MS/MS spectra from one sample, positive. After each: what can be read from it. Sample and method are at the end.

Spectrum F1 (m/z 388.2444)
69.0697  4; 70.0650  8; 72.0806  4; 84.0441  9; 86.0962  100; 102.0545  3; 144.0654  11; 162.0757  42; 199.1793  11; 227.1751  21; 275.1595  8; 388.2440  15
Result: C18H34N3O6+; most likely C18H33N3O6 as [M+H]+. No structure assigned. Retention 4.0 min.
Fragment ions: 70.0650: C4H8N+ | 84.0441: C4H6NO+ | 86.0962: C5H12N+ | 144.0654: C6H10NO3+ | 162.0757: C6H12NO4+ | 199.1793: C11H23N2O+ | 227.1751: C12H23N2O2+ | 275.1595: C12H23N2O5+ | 388.2440: C18H34N3O6+ precursor

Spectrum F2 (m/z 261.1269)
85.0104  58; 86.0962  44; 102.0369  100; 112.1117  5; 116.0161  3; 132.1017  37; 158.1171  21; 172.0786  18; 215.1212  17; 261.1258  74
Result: C11H21N2O3S+; most likely C11H20N2O3S as [M+H]+. No structure assigned. Class: Carboxylic acids and derivatives. Retention 4.1 min.
Fragment ions: 85.0104: C4H5S+ | 86.0962: C5H12N+ | 102.0369: C4H8NS+ | 112.1117: C7H14N+ | 132.1017: C6H14NO2+ | 158.1171: C8H16NO2+ | 172.0786: C8H14NOS+ loss of C3H7NO2 | 215.1212: C10H19N2OS+ loss of CH2O2 | 261.1258: C11H21N2O3S+ precursor

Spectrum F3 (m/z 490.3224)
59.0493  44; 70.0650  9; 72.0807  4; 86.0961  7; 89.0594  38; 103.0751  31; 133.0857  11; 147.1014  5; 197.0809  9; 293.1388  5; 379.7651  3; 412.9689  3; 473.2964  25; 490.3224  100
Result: Ion formula C21H48NO11+; adduct and structure open. Retention 4.5 min.
Fragment ions: 59.0493: C3H7O+ | 89.0594: C4H9O2+ | 103.0751: C5H11O2+ | 133.0857: C6H13O3+ | 147.1014: C7H15O3+ | 197.0809: C10H13O4+ | 490.3224: C21H48NO11+ precursor

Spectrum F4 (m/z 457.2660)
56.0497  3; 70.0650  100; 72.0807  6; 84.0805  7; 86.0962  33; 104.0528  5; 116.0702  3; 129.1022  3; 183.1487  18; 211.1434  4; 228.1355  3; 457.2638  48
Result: Ion formula C21H37N4O7+; adduct and structure open. Retention 4.2 min.
Fragment ions: 70.0650: C4H8N+ | 72.0807: C4H10N+ | 84.0805: C5H10N+ | 86.0962: C5H12N+ | 183.1487: C10H19N2O+ | 211.1434: C11H19N2O2+ | 457.2638: C21H37N4O7+ precursor

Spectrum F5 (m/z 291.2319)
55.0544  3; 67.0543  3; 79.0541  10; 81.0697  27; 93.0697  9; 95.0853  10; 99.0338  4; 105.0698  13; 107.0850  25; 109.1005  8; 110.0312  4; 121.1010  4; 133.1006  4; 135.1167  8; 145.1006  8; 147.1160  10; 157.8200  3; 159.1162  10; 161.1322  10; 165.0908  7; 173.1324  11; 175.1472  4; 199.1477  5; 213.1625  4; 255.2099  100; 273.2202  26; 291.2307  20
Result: C19H31O2+; most likely C19H30O2 as [M+H]+. No structure assigned. Retention 4.6 min.
Fragment ions: 79.0541: C6H7+ | 81.0697: C6H9+ | 93.0697: C7H9+ | 95.0853: C7H11+ | 105.0698: C8H9+ | 107.0850: C8H11+ | 109.1005: C8H13+ | 133.1006: C10H13+ | 135.1167: C10H15+ | 145.1006: C11H13+ | 147.1160: C11H15+ | 159.1162: C12H15+ | 161.1322: C12H17+ | 165.0908: C10H13O2+ | 173.1324: C13H17+ | 175.1472: C13H19+ | 213.1625: C16H21+ loss of C3H10O2 | 255.2099: C19H27+ loss of 2 H2O | 273.2202: C19H29O+ loss of H2O | 291.2307: C19H31O2+ precursor
Structure candidates for C19H30O2 [M+H]+, most likely first: 0.23 Androsterone, CC12CCC3C(CCC4CC(O)CCC43C)C1CCC2=O | 0.06 CC12CCC(O)CC1CCC1C3CCC(=O)CC3CCC12 | 0.06 3-Hydroxyandrostan-16-one, CC12CCC3C(CCC4CC(O)CCC43C)C1CC(=O)C2 | 0.03 CC12CCC3C(CCC4(C)C(=O)CCC34)C1CCC(O)C2 | 0.62 none of these

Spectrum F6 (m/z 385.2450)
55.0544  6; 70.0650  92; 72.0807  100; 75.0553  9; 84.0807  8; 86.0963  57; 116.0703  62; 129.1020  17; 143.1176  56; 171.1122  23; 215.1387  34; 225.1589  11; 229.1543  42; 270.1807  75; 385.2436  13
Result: C18H33N4O5+; most likely C18H32N4O5 as [M+H]+. No structure assigned. Retention 4.0 min.
Fragment ions: 55.0544: C4H7+ | 70.0650: C4H8N+ | 72.0807: C4H10N+ | 75.0553: C2H7N2O+ | 84.0807: C5H10N+ | 86.0963: C5H12N+ | 116.0703: C5H10NO2+ | 129.1020: C6H13N2O+ | 143.1176: C7H15N2O+ | 171.1122: C8H15N2O2+ | 215.1387: C10H19N2O3+ | 225.1589: C12H21N2O2+ | 229.1543: C11H21N2O3+ | 270.1807: C13H24N3O3+ | 385.2436: C18H33N4O5+ precursor

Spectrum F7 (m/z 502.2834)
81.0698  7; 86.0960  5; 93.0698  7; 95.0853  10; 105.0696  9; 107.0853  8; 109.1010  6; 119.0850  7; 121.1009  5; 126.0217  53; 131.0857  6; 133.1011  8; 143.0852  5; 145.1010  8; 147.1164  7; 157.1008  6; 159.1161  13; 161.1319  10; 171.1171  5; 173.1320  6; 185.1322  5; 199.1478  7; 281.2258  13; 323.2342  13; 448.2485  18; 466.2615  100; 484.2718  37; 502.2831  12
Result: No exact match. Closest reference: Taurodeoxycholic acid, CC(CCC(=O)NCCS(=O)(=O)O)C1CCC2C3CCC4CC(O)CCC4(C)C3CC(O)C12C ([M+H]+ 500.3040), shifted by +1.9793 (+O -CH2). (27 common, 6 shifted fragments) So [M+H]+ of C25H43NO7S. The scaffold is a hypothesis. Retention 4.5 min.
Fragment ions: 81.0698: C6H9+ | 93.0698: C7H9+ | 95.0853: C7H11+ | 105.0696: C8H9+ | 107.0853: C8H11+ | 109.1010: C8H13+ | 119.0850: C9H11+ | 121.1009: C9H13+ | 126.0217: C2H8NO3S+ | 131.0857: C10H11+ | 133.1011: C10H13+ | 143.0852: C11H11+ | 145.1010: C11H13+ | 147.1164: C11H15+ | 157.1008: C12H13+ | 159.1161: C12H15+ | 161.1319: C12H17+ | 171.1171: C13H15+ | 173.1320: C13H17+ | 185.1322: C14H17+ | 199.1478: C15H19+ | 466.2615: C25H40NO5S+ loss of 2 H2O | 484.2718: C25H42NO6S+ loss of H2O | 502.2831: C25H44NO7S+ precursor

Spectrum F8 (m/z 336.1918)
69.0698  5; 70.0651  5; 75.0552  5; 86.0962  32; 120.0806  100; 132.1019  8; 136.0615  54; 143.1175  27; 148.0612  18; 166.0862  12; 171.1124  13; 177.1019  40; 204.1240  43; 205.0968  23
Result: C17H26N3O4+; most likely C17H25N3O4 as [M+H]+. No structure assigned. Retention 4.3 min.
Fragment ions: 69.0698: C5H9+ | 70.0651: C4H8N+ | 75.0552: C2H7N2O+ | 86.0962: C5H12N+ | 120.0806: C8H10N+ | 132.1019: C6H14NO2+ | 143.1175: C7H15N2O+ | 166.0862: C9H12NO2+ | 171.1124: C8H15N2O2+ | 177.1019: C10H13N2O+ | 205.0968: C11H13N2O2+
Structure candidates for C17H25N3O4 [M+H]+, most likely first: 0.08 Gly-Leu-Phe, CC(C)CC(NC(=O)CN)C(=O)NC(Cc1ccccc1)C(=O)O | 0.04 Gly-Phe-Leu, CC(C)CC(NC(=O)C(Cc1ccccc1)NC(=O)CN)C(=O)O | 0.88 none of these

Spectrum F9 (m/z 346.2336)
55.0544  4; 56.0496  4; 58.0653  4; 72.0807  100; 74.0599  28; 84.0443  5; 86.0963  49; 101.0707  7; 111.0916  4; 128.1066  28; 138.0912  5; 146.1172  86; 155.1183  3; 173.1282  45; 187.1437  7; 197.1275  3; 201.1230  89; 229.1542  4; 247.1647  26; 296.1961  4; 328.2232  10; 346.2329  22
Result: C16H32N3O5+; most likely C16H31N3O5 as [M+H]+. No structure assigned. Retention 4.4 min.
Fragment ions: 55.0544: C4H7+ | 72.0807: C4H10N+ | 74.0599: C3H8NO+ | 84.0443: C4H6NO+ | 86.0963: C5H12N+ | 101.0707: C4H9N2O+ | 128.1066: C7H14NO+ | 138.0912: C8H12NO+ | 146.1172: C7H16NO2+ | 173.1282: C8H17N2O2+ | 187.1437: C9H19N2O2+ | 201.1230: C9H17N2O3+ | 247.1647: C11H23N2O4+ loss of C5H9NO | 296.1961: C15H26N3O3+ loss of CH6O2 | 328.2232: C16H30N3O4+ loss of H2O | 346.2329: C16H32N3O5+ precursor

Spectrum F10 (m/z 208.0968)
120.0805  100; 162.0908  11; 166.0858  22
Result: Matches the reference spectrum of N-acetylphenylalanine. Formula C11H13NO3, ion [M+H]+, structure CC(=O)NC(Cc1ccccc1)C(=O)O. Retention 4.2 min.
Fragment ions: 120.0805: C8H10N+ phenylalanine immonium | 162.0908: C10H12NO+ loss of CH2O2 | 166.0858: C9H12NO2+ loss of C2H2O

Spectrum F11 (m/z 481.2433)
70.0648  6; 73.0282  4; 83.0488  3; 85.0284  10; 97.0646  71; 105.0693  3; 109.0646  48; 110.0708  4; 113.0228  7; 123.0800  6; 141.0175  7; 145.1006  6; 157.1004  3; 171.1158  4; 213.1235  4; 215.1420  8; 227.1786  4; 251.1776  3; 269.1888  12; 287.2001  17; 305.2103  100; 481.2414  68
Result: C25H37O9+; most likely C25H36O9 as [M+H]+. No structure assigned. Retention 4.5 min.
Fragment ions: 85.0284: C4H5O2+ | 97.0646: C6H9O+ | 109.0646: C7H9O+ | 113.0228: C5H5O3+ | 123.0800: C8H11O+ | 141.0175: C6H5O4+ | 145.1006: C11H13+ | 215.1420: C15H19O+ | 227.1786: C17H23+ | 269.1888: C19H25O+ | 287.2001: C19H27O2+ | 305.2103: C19H29O3+ | 481.2414: C25H37O9+ precursor
Structure candidates for C25H36O9 [M+H]+, most likely first: 0.05 CC12CCC(=O)C=C1CCC1C2CCC2(C)C1CC(O)C2OC1OC(C(=O)O)C(O)C(O)C1O (in silico) | 0.05 CC12CCC(=O)C=C1CCC1C2CCC2(C)C(O)C(OC3OC(C(=O)O)C(O)C(O)C3O)CC12 (in silico) | 0.90 none of these

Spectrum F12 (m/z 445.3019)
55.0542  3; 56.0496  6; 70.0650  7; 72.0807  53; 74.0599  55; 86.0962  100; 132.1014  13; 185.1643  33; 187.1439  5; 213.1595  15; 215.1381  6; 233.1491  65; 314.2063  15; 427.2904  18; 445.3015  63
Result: C21H41N4O6+; most likely C21H40N4O6 as [M+H]+. No structure assigned. Retention 4.3 min.
Fragment ions: 56.0496: C3H6N+ | 70.0650: C4H8N+ | 72.0807: C4H10N+ | 74.0599: C3H8NO+ | 86.0962: C5H12N+ | 132.1014: C6H14NO2+ | 185.1643: C10H21N2O+ | 187.1439: C9H19N2O2+ | 213.1595: C11H21N2O2+ | 215.1381: C10H19N2O3+ | 233.1491: C10H21N2O4+ | 314.2063: C15H28N3O4+ | 427.2904: C21H39N4O5+ loss of H2O | 445.3015: C21H41N4O6+ precursor

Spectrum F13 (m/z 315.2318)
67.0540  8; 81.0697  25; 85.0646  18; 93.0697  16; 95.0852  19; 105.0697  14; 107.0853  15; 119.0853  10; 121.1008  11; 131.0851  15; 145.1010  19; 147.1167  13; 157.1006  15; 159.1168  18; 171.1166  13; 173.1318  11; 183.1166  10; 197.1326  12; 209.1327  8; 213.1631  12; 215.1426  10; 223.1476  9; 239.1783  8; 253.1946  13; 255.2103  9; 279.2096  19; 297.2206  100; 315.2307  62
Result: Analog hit: pregnenolone | CC(=O)C1CCC2C3CC=C4CC(O)CCC4(C)C3CCC12C | [M+H]+ | delta -2.0157 | -H2. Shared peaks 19, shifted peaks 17. So [M+H]+ of C21H30O2. Likely change: two fewer hydrogens (one more ring or double bond). The link is tentative. Retention 4.5 min.
Fragment ions: 67.0540: C5H7+ | 81.0697: C6H9+ | 85.0646: C5H9O+ | 93.0697: C7H9+ | 95.0852: C7H11+ | 105.0697: C8H9+ | 107.0853: C8H11+ | 119.0853: C9H11+ | 121.1008: C9H13+ | 131.0851: C10H11+ | 145.1010: C11H13+ | 147.1167: C11H15+ | 157.1006: C12H13+ | 159.1168: C12H15+ | 171.1166: C13H15+ | 173.1318: C13H17+ | 183.1166: C14H15+ | 197.1326: C15H17+ | 213.1631: C16H21+ | 215.1426: C15H19O+ | 239.1783: C18H23+ loss of C3H8O2 | 253.1946: C19H25+ loss of C2H6O2 | 255.2103: C19H27+ loss of C2H4O2 | 279.2096: C21H27+ loss of 2 H2O | 297.2206: C21H29O+ loss of H2O | 315.2307: C21H31O2+ precursor

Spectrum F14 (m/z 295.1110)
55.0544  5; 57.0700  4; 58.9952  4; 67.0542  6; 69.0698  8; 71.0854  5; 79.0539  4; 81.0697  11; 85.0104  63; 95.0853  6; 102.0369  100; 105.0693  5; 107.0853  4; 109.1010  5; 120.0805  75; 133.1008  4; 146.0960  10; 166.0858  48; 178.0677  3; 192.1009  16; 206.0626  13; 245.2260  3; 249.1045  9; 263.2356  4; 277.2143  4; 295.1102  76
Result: C14H19N2O3S+; most likely C14H18N2O3S as [M+H]+. No structure assigned. Retention 4.5 min.
Fragment ions: 55.0544: C4H7+ | 57.0700: C4H9+ | 58.9952: C2H3S+ | 67.0542: C5H7+ | 69.0698: C5H9+ | 71.0854: C5H11+ | 79.0539: C6H7+ | 81.0697: C6H9+ | 85.0104: C4H5S+ | 95.0853: C7H11+ | 102.0369: C4H8NS+ | 105.0693: C8H9+ | 107.0853: C8H11+ | 109.1010: C8H13+ | 120.0805: C8H10N+ | 146.0960: C10H12N+ | 166.0858: C9H12NO2+ | 192.1009: C11H14NO2+ | 206.0626: C11H12NOS+ loss of C3H7NO2 | 249.1045: C13H17N2OS+ loss of CH2O2 | 295.1102: C14H19N2O3S+ precursor
Structure candidates for C14H18N2O3S [M+H]+, most likely first: 0.20 CC1NC(C(=O)NC(Cc2ccccc2)C(=O)O)CS1 | 0.80 none of these

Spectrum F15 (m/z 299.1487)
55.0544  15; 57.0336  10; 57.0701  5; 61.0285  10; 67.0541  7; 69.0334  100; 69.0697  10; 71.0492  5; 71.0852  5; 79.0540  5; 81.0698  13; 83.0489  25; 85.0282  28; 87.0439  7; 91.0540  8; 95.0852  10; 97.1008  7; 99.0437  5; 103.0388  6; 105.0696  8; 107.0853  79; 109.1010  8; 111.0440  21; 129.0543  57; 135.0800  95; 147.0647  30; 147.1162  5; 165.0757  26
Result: C15H23O6+; most likely C15H22O6 as [M+H]+. No structure assigned. Retention 4.5 min.
Fragment ions: 55.0544: C4H7+ | 57.0336: C3H5O+ | 57.0701: C4H9+ | 61.0285: C2H5O2+ | 67.0541: C5H7+ | 69.0334: C4H5O+ | 69.0697: C5H9+ | 71.0492: C4H7O+ | 71.0852: C5H11+ | 79.0540: C6H7+ | 81.0698: C6H9+ | 83.0489: C5H7O+ | 85.0282: C4H5O2+ | 87.0439: C4H7O2+ | 91.0540: C7H7+ | 95.0852: C7H11+ | 97.1008: C7H13+ | 99.0437: C5H7O2+ | 103.0388: C4H7O3+ | 105.0696: C8H9+ | 107.0853: C8H11+ | 109.1010: C8H13+ | 111.0440: C6H7O2+ | 129.0543: C6H9O3+ | 135.0800: C9H11O+ | 147.0647: C6H11O4+ | 147.1162: C11H15+ | 165.0757: C6H13O5+
Structure candidates for C15H22O6 [M+H]+, most likely first: 0.14 Cc1ccc(C2OCC(O)C(C(O)C(O)CO)O2)cc1C | 0.11 Cc1ccc(C2OC(CO)C(O)C(C(O)CO)O2)cc1C | 0.05 Cc1ccc(C2OCC(O)C(C(O)C(O)CO)O2)c(C)c1 | 0.70 none of these

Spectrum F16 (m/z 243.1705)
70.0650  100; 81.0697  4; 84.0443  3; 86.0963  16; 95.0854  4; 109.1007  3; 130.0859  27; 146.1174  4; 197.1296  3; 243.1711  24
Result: C12H23N2O3+; most likely C12H22N2O3 as [M+H]+. No structure assigned. Class: Carboxylic acids and derivatives. Retention 4.0 min.
Fragment ions: 70.0650: C4H8N+ | 86.0963: C5H12N+ | 130.0859: C6H12NO2+ | 243.1711: C12H23N2O3+ precursor

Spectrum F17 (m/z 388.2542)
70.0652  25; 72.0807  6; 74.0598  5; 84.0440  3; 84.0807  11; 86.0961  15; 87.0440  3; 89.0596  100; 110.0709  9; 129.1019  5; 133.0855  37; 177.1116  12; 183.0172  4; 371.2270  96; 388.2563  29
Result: Ion formula C16H38NO9+; adduct and structure open. Retention 3.8 min.
Fragment ions: 89.0596: C4H9O2+ | 133.0855: C6H13O3+ | 177.1116: C8H17O4+ | 371.2270: C16H35O9+ loss of NH3 | 388.2563: C16H38NO9+ precursor

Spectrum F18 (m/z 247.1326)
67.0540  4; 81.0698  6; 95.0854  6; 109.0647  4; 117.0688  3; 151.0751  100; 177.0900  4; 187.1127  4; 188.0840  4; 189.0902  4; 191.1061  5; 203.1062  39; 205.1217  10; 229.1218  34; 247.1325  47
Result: Ion formula C15H19O3+; adduct and structure open. Retention 4.6 min.
Fragment ions: 81.0698: C6H9+ | 95.0854: C7H11+ | 151.0751: C9H11O2+ loss of C6H8O | 191.1061: C12H15O2+ loss of C3H4O | 203.1062: C13H15O2+ loss of C2H4O | 205.1217: C13H17O2+ loss of C2H2O | 229.1218: C15H17O2+ loss of H2O | 247.1325: C15H19O3+ precursor

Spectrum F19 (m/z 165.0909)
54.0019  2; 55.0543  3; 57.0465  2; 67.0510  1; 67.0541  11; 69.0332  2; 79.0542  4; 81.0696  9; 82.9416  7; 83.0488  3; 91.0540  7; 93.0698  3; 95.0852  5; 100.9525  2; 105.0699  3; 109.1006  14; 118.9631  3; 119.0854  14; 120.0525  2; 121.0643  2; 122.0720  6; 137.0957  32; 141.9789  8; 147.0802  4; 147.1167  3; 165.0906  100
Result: Ion formula C10H13O2+; adduct and structure open. Retention 4.6 min.
Fragment ions: 55.0543: C4H7+ | 67.0541: C5H7+ loss of C5H6O2 | 69.0332: C4H5O+ loss of C6H8O | 79.0542: C6H7+ loss of C4H6O2 | 81.0696: C6H9+ loss of C4H4O2 | 83.0488: C5H7O+ loss of C5H6O | 91.0540: C7H7+ loss of C3H6O2 | 93.0698: C7H9+ loss of C3H4O2 | 95.0852: C7H11+ loss of C3H2O2 | 105.0699: C8H9+ loss of C2H4O2 | 109.1006: C8H13+ loss of C2O2 | 119.0854: C9H11+ loss of CH2O2 | 121.0643: C8H9O+ loss of C2H4O | 122.0720: C8H10O+• | 137.0957: C9H13O+ loss of CO | 147.0802: C10H11O+ loss of H2O | 165.0906: C10H13O2+ precursor

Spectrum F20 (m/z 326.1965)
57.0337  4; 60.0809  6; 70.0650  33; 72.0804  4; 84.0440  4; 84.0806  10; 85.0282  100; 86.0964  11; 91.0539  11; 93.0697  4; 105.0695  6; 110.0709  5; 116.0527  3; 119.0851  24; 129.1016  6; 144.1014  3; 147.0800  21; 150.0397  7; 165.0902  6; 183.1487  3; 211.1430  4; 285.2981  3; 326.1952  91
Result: [M+H]+ of CAR 10:3;O, C17H27NO5 (rule-based lipid annotation). Retention 3.9 min.
Fragment ions: 57.0337: C3H5O+ | 60.0809: C3H10N+ | 70.0650: C4H8N+ | 72.0804: C4H10N+ | 84.0806: C5H10N+ | 85.0282: C4H5O2+ | 86.0964: C5H12N+ | 91.0539: C7H7+ | 93.0697: C7H9+ | 105.0695: C8H9+ | 119.0851: C9H11+ | 147.0800: C10H11O+ | 150.0397: C4H8NO5+ | 165.0902: C10H13O2+ | 326.1952: C17H28NO5+ precursor

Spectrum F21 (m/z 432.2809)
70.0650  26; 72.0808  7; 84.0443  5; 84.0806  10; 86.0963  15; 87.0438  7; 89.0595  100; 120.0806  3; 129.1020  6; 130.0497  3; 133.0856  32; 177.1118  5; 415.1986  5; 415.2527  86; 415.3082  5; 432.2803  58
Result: Ion formula C18H42NO10+; adduct and structure open. Retention 4.0 min.
Fragment ions: 87.0438: C4H7O2+ | 89.0595: C4H9O2+ | 133.0856: C6H13O3+ | 177.1118: C8H17O4+ | 415.2527: C18H39O10+ loss of NH3 | 432.2803: C18H42NO10+ precursor

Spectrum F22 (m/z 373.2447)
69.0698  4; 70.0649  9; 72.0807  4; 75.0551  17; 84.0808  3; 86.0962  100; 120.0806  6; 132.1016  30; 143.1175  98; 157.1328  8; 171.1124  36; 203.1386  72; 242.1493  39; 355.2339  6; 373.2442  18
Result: C17H33N4O5+; most likely C17H32N4O5 as [M+H]+. No structure assigned. Retention 4.2 min.
Fragment ions: 69.0698: C5H9+ | 70.0649: C4H8N+ | 75.0551: C2H7N2O+ | 86.0962: C5H12N+ | 120.0806: C8H10N+ | 132.1016: C6H14NO2+ | 143.1175: C7H15N2O+ | 157.1328: C8H17N2O+ | 171.1124: C8H15N2O2+ | 203.1386: C9H19N2O3+ | 242.1493: C11H20N3O3+ | 355.2339: C17H31N4O4+ loss of H2O | 373.2442: C17H33N4O5+ precursor

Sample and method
Sample origin: Mus musculus
Instrument: Q Exactive
Study design: Liver and fecal samples were collected from mice fed a low-protein diet or a balanced control diet across the lifespan. The study examines how protein undernutrition changes the fecal and liver metabolome.
Data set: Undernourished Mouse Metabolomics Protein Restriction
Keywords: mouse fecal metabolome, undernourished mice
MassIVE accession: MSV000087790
